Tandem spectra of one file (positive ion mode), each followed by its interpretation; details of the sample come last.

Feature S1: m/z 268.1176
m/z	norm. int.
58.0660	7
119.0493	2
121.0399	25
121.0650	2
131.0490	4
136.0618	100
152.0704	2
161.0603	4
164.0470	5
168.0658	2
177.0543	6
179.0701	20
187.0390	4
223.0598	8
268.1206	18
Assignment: Unknown. CE 27.5.

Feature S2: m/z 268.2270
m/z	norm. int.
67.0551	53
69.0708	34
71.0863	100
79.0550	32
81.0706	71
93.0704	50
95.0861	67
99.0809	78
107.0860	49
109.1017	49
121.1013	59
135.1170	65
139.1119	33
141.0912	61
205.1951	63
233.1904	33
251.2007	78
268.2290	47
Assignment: Fragments: 251.2007 C16H27O2+, 71.0863 C5H11+. The ion is C16H30NO2+. CE 27.5.

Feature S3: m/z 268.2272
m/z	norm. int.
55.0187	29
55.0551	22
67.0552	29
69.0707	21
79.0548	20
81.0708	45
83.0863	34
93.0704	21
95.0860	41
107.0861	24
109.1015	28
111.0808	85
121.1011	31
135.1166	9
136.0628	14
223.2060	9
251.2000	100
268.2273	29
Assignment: The ion is C16H30NO2+. CE 27.5.

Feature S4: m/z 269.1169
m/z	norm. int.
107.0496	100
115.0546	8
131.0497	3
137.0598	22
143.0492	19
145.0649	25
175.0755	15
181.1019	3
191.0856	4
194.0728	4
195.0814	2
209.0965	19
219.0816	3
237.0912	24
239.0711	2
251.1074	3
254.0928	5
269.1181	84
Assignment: The ion is C17H17O3+. CE 27.5.

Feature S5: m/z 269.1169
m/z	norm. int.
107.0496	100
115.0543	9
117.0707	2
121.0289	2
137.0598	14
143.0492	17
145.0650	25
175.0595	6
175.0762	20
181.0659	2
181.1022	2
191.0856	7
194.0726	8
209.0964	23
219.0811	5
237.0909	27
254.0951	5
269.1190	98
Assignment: Fragments: 237.0909 C16H13O2+, 209.0964 C15H13O+, 145.0650 C10H9O+, 107.0496 C7H7O+. The ion is C17H17O3+. CE 27.5.

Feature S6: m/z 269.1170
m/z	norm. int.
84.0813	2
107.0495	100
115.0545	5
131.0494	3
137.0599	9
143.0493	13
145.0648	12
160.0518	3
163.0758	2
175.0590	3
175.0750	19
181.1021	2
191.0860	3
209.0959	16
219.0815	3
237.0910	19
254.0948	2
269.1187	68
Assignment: The ion is C17H17O3+. CE 27.5.

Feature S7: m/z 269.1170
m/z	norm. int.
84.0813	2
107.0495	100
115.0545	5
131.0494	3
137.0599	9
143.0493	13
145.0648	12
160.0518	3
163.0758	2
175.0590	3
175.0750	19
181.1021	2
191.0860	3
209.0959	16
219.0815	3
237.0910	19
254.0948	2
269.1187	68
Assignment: Main product ions: 237.0910 C16H13O2+, 175.0750 C11H11O2+, 107.0495 C7H7O+. The ion is C17H17O3+. CE 27.5.

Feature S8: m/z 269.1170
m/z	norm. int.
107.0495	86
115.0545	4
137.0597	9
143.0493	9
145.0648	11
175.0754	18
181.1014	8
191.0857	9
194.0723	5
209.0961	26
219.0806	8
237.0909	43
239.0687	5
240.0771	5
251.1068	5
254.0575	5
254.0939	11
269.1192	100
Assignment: No annotation. CE 27.5.

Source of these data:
Study organism: Coptis chinensis
Acquired on: Q Exactive
Data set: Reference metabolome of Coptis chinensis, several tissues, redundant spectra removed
